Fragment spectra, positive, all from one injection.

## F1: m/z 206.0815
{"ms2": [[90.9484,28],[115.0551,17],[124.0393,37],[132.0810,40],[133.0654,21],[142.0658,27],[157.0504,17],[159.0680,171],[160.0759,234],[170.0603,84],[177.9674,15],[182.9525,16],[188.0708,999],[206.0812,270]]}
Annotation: Likely formula C11H11NO3 ([M+H]+, ion C11H12NO3+). RT 0.9 min.
Peak formulas, by exact mass: 132.0810 = C9H10N+; 159.0680 = C10H9NO+•; 160.0759 = C10H10NO+; 170.0603 = C11H8NO+; 188.0708 = C11H10NO2+; 206.0812 = precursor

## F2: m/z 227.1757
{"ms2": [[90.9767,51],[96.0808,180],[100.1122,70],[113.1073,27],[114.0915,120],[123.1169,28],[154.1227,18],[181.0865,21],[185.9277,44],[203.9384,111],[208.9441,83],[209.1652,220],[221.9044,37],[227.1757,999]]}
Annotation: The ion is C12H23N2O2+. RT 1.0 min.
Peak formulas, by exact mass: 96.0808 = C6H10N+; 100.1122 = C6H14N+; 113.1073 = C6H13N2+; 114.0915 = C6H12NO+; 123.1169 = C9H15+; 154.1227 = C9H16NO+; 209.1652 = C12H21N2O+; 227.1757 = precursor

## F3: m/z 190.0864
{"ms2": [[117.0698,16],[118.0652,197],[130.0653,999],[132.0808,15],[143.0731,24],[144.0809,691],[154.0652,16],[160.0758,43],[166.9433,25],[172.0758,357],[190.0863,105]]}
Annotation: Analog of Indolelactic acid (O=C(O)C(O)Cc1c[nH]c2ccccc12); mass difference -15.9949, -O. (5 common, 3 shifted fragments) That gives C11H11NO2 ([M+H]+). The formula is firmer than the structure. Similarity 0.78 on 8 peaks. RT 1.0 min.
Peak formulas, by exact mass: 117.0698 = C9H9+; 118.0652 = C8H8N+; 130.0653 = C9H8N+; 132.0808 = C9H10N+; 144.0809 = C10H10N+; 154.0652 = C11H8N+; 160.0758 = C10H10NO+; 172.0758 = C11H10NO+; 190.0863 = precursor

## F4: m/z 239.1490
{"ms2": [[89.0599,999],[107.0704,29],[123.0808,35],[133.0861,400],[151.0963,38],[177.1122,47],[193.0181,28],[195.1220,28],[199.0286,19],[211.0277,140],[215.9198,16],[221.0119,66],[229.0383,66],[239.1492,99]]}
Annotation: The ion is C10H23O6+. Likely class: Organooxygen compounds. May be an in-source fragment. RT 1.1 min.
Peak formulas, by exact mass: 89.0599 = C4H9O2+; 133.0861 = C6H13O3+; 177.1122 = C8H17O4+; 239.1492 = precursor

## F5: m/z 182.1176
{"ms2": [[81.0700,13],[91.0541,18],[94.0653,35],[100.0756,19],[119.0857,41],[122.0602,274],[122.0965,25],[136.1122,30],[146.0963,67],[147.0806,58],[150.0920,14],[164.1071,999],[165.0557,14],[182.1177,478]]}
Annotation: Likely formula C10H15NO2 ([M+H]+, ion C10H16NO2+). RT 1.3 min.
Peak formulas, by exact mass: 119.0857 = C9H11+; 122.0602 = C7H8NO+; 146.0963 = C10H12N+; 147.0806 = C10H11O+; 164.1071 = C10H14NO+; 182.1177 = precursor

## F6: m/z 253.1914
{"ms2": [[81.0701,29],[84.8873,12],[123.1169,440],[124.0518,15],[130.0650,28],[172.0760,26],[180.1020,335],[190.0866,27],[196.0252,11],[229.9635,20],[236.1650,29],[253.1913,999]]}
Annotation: Likely formula C14H24N2O2 ([M+H]+, ion C14H25N2O2+). RT 1.3 min.
Peak formulas, by exact mass: 81.0701 = C6H9+; 123.1169 = C9H15+; 130.0650 = C9H8N+; 180.1020 = C10H14NO2+; 236.1650 = C14H22NO2+; 253.1913 = precursor
Structure candidates for C14H24N2O2 [M+H]+, most likely first: CC1CC(=O)N(C2CC(C)(C)NC(C)(C)C2)C1=O: 34%; 1-(2,2,6,6-tetramethylpiperidin-4-yl)piperidine-2,6-dione, CC1(C)CC(N2C(=O)CCCC2=O)CC(C)(C)N1: 15%; something else: 51%

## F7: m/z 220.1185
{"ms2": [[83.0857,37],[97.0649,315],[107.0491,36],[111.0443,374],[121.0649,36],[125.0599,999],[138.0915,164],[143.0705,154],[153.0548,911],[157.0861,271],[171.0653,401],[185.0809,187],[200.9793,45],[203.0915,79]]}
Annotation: Likely formula C9H14O5 ([M+NH4]+, ion C9H18NO5+). RT 1.3 min.
Peak formulas, by exact mass: 97.0649 = C6H9O+; 111.0443 = C6H7O2+; 125.0599 = C7H9O2+; 143.0705 = C7H11O3+; 153.0548 = C8H9O3+; 157.0861 = C8H13O3+; 171.0653 = C8H11O4+; 185.0809 = C9H13O4+; 203.0915 = C9H15O5+

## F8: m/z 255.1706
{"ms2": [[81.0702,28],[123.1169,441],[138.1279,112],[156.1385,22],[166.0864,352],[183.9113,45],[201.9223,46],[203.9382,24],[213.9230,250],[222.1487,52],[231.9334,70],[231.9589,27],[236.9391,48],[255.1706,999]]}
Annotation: Likely formula C13H22N2O3 ([M+H]+, ion C13H23N2O3+). RT 1.4 min.
Peak formulas, by exact mass: 81.0702 = C6H9+; 123.1169 = C9H15+; 138.1279 = C9H16N+; 156.1385 = C9H18NO+; 166.0864 = C9H12NO2+; 255.1706 = precursor
Structure candidates for C13H22N2O3 [M+H]+, most likely first: CC1(C)CC(N2C(=O)CCC2=O)CC(C)(C)N1O: 36%; CC1(C)CC(NC(=O)C=CC=O)CC(C)(C)N1O: 4%; something else: 60%

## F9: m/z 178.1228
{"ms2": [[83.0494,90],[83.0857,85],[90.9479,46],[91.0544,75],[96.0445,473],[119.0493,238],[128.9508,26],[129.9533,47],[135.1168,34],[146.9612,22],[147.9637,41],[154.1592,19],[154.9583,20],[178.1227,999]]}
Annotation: The ion is C11H16NO+. RT 1.5 min.
Peak formulas, by exact mass: 83.0494 = C5H7O+; 83.0857 = C6H11+; 91.0544 = C7H7+; 96.0445 = C5H6NO+; 119.0493 = C8H7O+; 135.1168 = C10H15+; 178.1227 = precursor

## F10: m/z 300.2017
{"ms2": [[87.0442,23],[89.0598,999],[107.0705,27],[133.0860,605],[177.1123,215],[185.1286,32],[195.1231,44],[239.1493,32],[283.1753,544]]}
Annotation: Hexaethylene glycol, OCCOCCOCCOCCOCCOCCO; C12H26O7, [M+NH4]+. No standard was run. Likely class: Organooxygen compounds. RT 1.5 min.
Peak formulas, by exact mass: 89.0598 = C4H9O2+ (piece *CCOCCO); 133.0860 = C6H13O3+ (piece *CCOCCOCCO); 195.1231 = C8H19O5+ (piece *OCCOCCOCCOCCO); 283.1753 = C12H27O7+
Structure candidates for C12H26O7 [M+NH4]+, most likely first: Hexaethylene glycol, OCCOCCOCCOCCOCCOCCO: 95%; something else: 5%

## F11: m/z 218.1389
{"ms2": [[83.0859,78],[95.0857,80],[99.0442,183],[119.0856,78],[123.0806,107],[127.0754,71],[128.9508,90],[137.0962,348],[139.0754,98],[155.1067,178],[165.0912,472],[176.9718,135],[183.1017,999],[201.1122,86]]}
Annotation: The ion is C10H20NO4+. RT 1.6 min.
Peak formulas, by exact mass: 83.0859 = C6H11+; 95.0857 = C7H11+; 99.0442 = C5H7O2+; 119.0856 = C9H11+; 123.0806 = C8H11O+; 127.0754 = C7H11O2+; 137.0962 = C9H13O+; 139.0754 = C8H11O2+; 155.1067 = C9H15O2+; 165.0912 = C10H13O2+; 183.1017 = C10H15O3+; 201.1122 = C10H17O4+

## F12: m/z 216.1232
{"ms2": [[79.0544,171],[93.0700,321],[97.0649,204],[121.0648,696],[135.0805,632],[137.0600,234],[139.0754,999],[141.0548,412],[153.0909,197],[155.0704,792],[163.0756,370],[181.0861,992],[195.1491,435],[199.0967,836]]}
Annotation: Likely formula C10H14O4 ([M+NH4]+, ion C10H18NO4+). RT 1.6 min.
Peak formulas, by exact mass: 79.0544 = C6H7+; 93.0700 = C7H9+; 97.0649 = C6H9O+; 121.0648 = C8H9O+; 135.0805 = C9H11O+; 137.0600 = C8H9O2+; 139.0754 = C8H11O2+; 141.0548 = C7H9O3+; 153.0909 = C9H13O2+; 155.0704 = C8H11O3+; 163.0756 = C10H11O2+; 181.0861 = C10H13O3+; 199.0967 = C10H15O4+

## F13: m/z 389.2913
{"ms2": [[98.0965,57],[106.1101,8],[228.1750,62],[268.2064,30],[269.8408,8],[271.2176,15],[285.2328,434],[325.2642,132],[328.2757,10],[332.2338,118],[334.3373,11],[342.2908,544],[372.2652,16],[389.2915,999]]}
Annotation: Formula C22H36N4O2 ([M+H]+), rings plus double bonds: 7. No structure assigned. RT 1.6 min.
Peak formulas, by exact mass: 98.0965 = C6H12N+; 228.1750 = C16H22N+; 268.2064 = C19H26N+; 285.2328 = C19H29N2+; 332.2338 = C19H30N3O2+; 389.2915 = precursor

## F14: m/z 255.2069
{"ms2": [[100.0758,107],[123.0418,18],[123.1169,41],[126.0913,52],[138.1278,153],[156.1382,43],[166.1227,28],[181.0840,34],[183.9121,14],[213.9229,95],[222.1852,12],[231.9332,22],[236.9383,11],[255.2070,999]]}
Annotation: The ion is C14H27N2O2+. Likely class: Piperidines. RT 1.7 min.
Peak formulas, by exact mass: 100.0758 = C5H10NO+; 123.1169 = C9H15+; 126.0913 = C7H12NO+; 138.1278 = C9H16N+; 156.1382 = C9H18NO+; 166.1227 = C10H16NO+; 255.2070 = precursor

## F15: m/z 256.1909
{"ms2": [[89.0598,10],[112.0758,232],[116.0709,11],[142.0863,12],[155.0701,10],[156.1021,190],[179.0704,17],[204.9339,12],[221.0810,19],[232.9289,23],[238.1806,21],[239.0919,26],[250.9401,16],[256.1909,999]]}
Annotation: The ion is C14H26NO3+. RT 1.8 min.
Peak formulas, by exact mass: 112.0758 = C6H10NO+; 116.0709 = C5H10NO2+; 142.0863 = C7H12NO2+; 155.0701 = C8H11O3+; 156.1021 = C8H14NO2+; 238.1806 = C14H24NO2+; 256.1909 = precursor

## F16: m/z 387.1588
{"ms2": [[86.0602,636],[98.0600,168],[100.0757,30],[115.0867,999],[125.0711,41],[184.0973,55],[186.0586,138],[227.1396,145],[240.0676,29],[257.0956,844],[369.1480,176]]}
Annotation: Likely formula C17H26N2O6S ([M+H]+, ion C17H27N2O6S+). RT 1.8 min.
Peak formulas, by exact mass: 86.0602 = C4H8NO+; 98.0600 = C5H8NO+; 115.0867 = C5H11N2O+; 125.0711 = C6H9N2O+; 184.0973 = C9H14NO3+; 186.0586 = C8H12NO2S+; 227.1396 = C11H19N2O3+; 257.0956 = C11H17N2O3S+; 369.1480 = C17H25N2O5S+

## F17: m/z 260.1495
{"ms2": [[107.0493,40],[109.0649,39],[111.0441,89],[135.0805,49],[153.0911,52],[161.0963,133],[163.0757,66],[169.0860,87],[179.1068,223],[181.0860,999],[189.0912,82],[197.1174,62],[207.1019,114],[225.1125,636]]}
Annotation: Likely formula C12H18O5 ([M+NH4]+, ion C12H22NO5+). RT 1.8 min.
Peak formulas, by exact mass: 111.0441 = C6H7O2+; 135.0805 = C9H11O+; 153.0911 = C9H13O2+; 161.0963 = C11H13O+; 163.0757 = C10H11O2+; 169.0860 = C9H13O3+; 179.1068 = C11H15O2+; 181.0860 = C10H13O3+; 189.0912 = C12H13O2+; 197.1174 = C11H17O3+; 207.1019 = C12H15O3+; 225.1125 = C12H17O4+

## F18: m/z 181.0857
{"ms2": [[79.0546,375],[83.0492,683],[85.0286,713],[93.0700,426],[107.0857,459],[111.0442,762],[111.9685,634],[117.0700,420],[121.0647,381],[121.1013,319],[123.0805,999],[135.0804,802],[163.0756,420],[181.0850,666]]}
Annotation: The ion is C10H13O3+. RT 1.8 min.
Peak formulas, by exact mass: 79.0546 = C6H7+; 83.0492 = C5H7O+; 85.0286 = C4H5O2+; 93.0700 = C7H9+; 107.0857 = C8H11+; 111.0442 = C6H7O2+; 117.0700 = C9H9+; 121.0647 = C8H9O+; 123.0805 = C8H11O+; 135.0804 = C9H11O+; 163.0756 = C10H11O2+; 181.0850 = precursor

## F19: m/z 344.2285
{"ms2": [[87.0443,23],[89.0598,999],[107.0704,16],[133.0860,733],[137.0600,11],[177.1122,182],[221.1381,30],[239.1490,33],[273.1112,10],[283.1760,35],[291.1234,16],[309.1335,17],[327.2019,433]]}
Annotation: heptaethylene glycol, OCCOCCOCCOCCOCCOCCOCCO; C14H30O8, [M+NH4]+. No standard was run. Likely class: Organooxygen compounds. RT 1.8 min.
Peak formulas, by exact mass: 89.0598 = C4H9O2+ (piece *CCOCCO); 133.0860 = C6H13O3+ (piece *CCOCCOCCO); 177.1122 = C8H17O4+ (piece *CCOCCOCCOCCO); 327.2019 = C14H31O8+
Structure candidates for C14H30O8 [M+NH4]+, most likely first: heptaethylene glycol, OCCOCCOCCOCCOCCOCCOCCO: 96%; something else: 4%

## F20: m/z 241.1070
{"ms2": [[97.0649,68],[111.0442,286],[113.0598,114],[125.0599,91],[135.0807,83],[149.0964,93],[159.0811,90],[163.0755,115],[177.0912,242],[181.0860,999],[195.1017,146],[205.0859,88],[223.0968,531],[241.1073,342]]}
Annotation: The ion is C12H17O5+. RT 1.9 min.
Peak formulas, by exact mass: 97.0649 = C6H9O+; 111.0442 = C6H7O2+; 113.0598 = C6H9O2+; 125.0599 = C7H9O2+; 135.0807 = C9H11O+; 149.0964 = C10H13O+; 159.0811 = C11H11O+; 163.0755 = C10H11O2+; 177.0912 = C11H13O2+; 181.0860 = C10H13O3+; 195.1017 = C11H15O3+; 205.0859 = C12H13O3+; 223.0968 = C12H15O4+; 241.1073 = precursor

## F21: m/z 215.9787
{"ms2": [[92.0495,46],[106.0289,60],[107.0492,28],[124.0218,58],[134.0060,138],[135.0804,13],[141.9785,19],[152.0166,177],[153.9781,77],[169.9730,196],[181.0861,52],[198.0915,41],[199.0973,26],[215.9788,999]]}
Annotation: Formula C7H5NO3S2, ion [M+H]+. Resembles 2-Benzothiazolesulfonic acid (O=S(=O)(O)c1nc2ccccc2s1) but not peak for peak; possibly an isomer. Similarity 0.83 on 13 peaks. RT 1.9 min.
Peak formulas, by exact mass: 92.0495 = C6H6N+; 106.0289 = C6H4NO+; 124.0218 = C6H6NS+; 134.0060 = C7H4NS+; 141.9785 = C5H4NS2+; 152.0166 = C7H6NOS+; 153.9781 = C6H4NS2+; 169.9730 = C6H4NOS2+; 215.9788 = precursor

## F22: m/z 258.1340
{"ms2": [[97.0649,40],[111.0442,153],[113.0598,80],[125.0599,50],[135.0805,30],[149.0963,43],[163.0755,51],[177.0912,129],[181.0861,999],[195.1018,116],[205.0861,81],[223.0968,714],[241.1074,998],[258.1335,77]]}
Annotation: Likely formula C12H16O5 ([M+NH4]+, ion C12H20NO5+). RT 1.9 min.
Peak formulas, by exact mass: 111.0442 = C6H7O2+; 113.0598 = C6H9O2+; 125.0599 = C7H9O2+; 149.0963 = C10H13O+; 163.0755 = C10H11O2+; 177.0912 = C11H13O2+; 181.0861 = C10H13O3+; 195.1018 = C11H15O3+; 205.0861 = C12H13O3+; 223.0968 = C12H15O4+; 241.1074 = C12H17O5+; 258.1335 = precursor

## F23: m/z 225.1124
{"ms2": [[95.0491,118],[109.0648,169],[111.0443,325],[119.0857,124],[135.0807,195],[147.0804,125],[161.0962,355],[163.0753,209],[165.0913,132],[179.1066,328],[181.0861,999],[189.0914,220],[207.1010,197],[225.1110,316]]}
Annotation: The ion is C12H17O4+. RT 1.9 min.
Peak formulas, by exact mass: 95.0491 = C6H7O+; 109.0648 = C7H9O+; 111.0443 = C6H7O2+; 119.0857 = C9H11+; 135.0807 = C9H11O+; 147.0804 = C10H11O+; 161.0962 = C11H13O+; 163.0753 = C10H11O2+; 165.0913 = C10H13O2+; 179.1066 = C11H15O2+; 181.0861 = C10H13O3+; 189.0914 = C12H13O2+; 207.1010 = C12H15O3+; 225.1110 = precursor

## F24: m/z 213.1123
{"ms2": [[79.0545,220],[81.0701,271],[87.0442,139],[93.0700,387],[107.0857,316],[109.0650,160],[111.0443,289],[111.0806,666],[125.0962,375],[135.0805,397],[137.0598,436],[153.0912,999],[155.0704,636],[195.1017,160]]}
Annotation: The ion is C11H17O4+. RT 1.9 min.
Peak formulas, by exact mass: 79.0545 = C6H7+; 81.0701 = C6H9+; 87.0442 = C4H7O2+; 93.0700 = C7H9+; 107.0857 = C8H11+; 109.0650 = C7H9O+; 111.0443 = C6H7O2+; 111.0806 = C7H11O+; 125.0962 = C8H13O+; 135.0805 = C9H11O+; 137.0598 = C8H9O2+; 153.0912 = C9H13O2+; 155.0704 = C8H11O3+; 195.1017 = C11H15O3+

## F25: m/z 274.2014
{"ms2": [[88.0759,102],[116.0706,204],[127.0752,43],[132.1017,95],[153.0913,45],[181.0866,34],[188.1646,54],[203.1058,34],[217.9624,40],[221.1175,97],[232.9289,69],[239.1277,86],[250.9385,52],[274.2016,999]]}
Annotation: The ion is C14H28NO4+. RT 1.9 min.
Peak formulas, by exact mass: 88.0759 = C4H10NO+; 116.0706 = C5H10NO2+; 127.0752 = C7H11O2+; 132.1017 = C6H14NO2+; 188.1646 = C10H22NO2+; 274.2016 = precursor

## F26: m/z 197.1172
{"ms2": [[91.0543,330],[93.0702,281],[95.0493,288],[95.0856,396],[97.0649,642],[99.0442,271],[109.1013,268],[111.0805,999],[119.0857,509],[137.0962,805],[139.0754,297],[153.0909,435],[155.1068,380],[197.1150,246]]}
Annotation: The ion is C11H17O3+. RT 1.9 min.
Peak formulas, by exact mass: 91.0543 = C7H7+; 93.0702 = C7H9+; 95.0493 = C6H7O+; 95.0856 = C7H11+; 97.0649 = C6H9O+; 99.0442 = C5H7O2+; 109.1013 = C8H13+; 111.0805 = C7H11O+; 119.0857 = C9H11+; 137.0962 = C9H13O+; 139.0754 = C8H11O2+; 153.0909 = C9H13O2+; 155.1068 = C9H15O2+; 197.1150 = precursor

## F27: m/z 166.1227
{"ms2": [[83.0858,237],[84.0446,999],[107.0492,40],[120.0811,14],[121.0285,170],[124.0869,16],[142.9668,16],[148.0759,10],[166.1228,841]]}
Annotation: The ion is C10H16NO+. RT 2.0 min.
Peak formulas, by exact mass: 83.0858 = C6H11+; 84.0446 = C4H6NO+; 166.1228 = precursor

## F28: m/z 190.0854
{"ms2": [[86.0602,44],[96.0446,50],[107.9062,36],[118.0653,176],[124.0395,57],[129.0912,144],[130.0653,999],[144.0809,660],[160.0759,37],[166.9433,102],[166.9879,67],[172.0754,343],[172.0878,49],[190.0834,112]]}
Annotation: Likely formula C11H11NO2 ([M+H]+, ion C11H12NO2+). Likely class: Indoles and derivatives. RT 2.0 min.
Peak formulas, by exact mass: 86.0602 = C4H8NO+; 96.0446 = C5H6NO+; 118.0653 = C8H8N+; 124.0395 = C6H6NO2+; 130.0653 = C9H8N+; 144.0809 = C10H10N+; 172.0754 = C11H10NO+
Structure candidates for C11H11NO2 [M+H]+, most likely first: 2-hydroxy-3-(1H-indol-3-yl)propanal, O=CC(O)Cc1c[nH]c2ccccc12: 25%; 2-hydroxy-3-(1H-indol-2-yl)propanal, O=CC(O)Cc1cc2ccccc2[nH]1: 5%; something else: 70%

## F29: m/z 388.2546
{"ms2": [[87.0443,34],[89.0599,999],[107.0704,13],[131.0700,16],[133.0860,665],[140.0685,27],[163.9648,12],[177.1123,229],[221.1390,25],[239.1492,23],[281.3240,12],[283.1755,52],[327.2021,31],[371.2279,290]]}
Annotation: Octaethylene glycol, OCCOCCOCCOCCOCCOCCOCCOCCO; C16H34O9, [M+NH4]+. No standard was run. Likely class: Organooxygen compounds. RT 2.0 min.
Peak formulas, by exact mass: 89.0599 = C4H9O2+ (piece *CCOCCO); 133.0860 = C6H13O3+ (piece *CCOCCOCCO); 177.1123 = C8H17O4+ (piece *CCOCCOCCOCCO); 283.1755 = C12H27O7+ (piece *OCCOCCOCCOCCOCCOCCO); 371.2279 = C16H35O9+
Structure candidates for C16H34O9 [M+NH4]+, most likely first: Octaethylene glycol, OCCOCCOCCOCCOCCOCCOCCOCCO: 91%; something else: 9%

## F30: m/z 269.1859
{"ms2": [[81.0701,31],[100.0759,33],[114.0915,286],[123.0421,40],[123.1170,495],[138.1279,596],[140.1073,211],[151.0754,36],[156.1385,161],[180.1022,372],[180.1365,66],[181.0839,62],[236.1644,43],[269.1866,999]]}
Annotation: The ion is C14H25N2O3+. RT 2.0 min.
Peak formulas, by exact mass: 81.0701 = C6H9+; 100.0759 = C5H10NO+; 114.0915 = C6H12NO+; 123.1170 = C9H15+; 138.1279 = C9H16N+; 140.1073 = C8H14NO+; 151.0754 = C9H11O2+; 156.1385 = C9H18NO+; 180.1022 = C10H14NO2+; 269.1866 = precursor
Structure candidates for C14H24N2O3 [M+H]+, most likely first: CC1CC(=O)N(C2CC(C)(C)N(O)C(C)(C)C2)C1=O: 10%; something else: 90%

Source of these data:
Species: Marinobacter
Mass spectrometer: Q Exactive
Study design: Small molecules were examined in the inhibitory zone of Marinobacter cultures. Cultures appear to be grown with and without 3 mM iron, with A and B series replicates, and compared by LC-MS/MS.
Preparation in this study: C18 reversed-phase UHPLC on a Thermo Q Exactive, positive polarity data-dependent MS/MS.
Title: Bacterial inhibitory zone exp 20190118
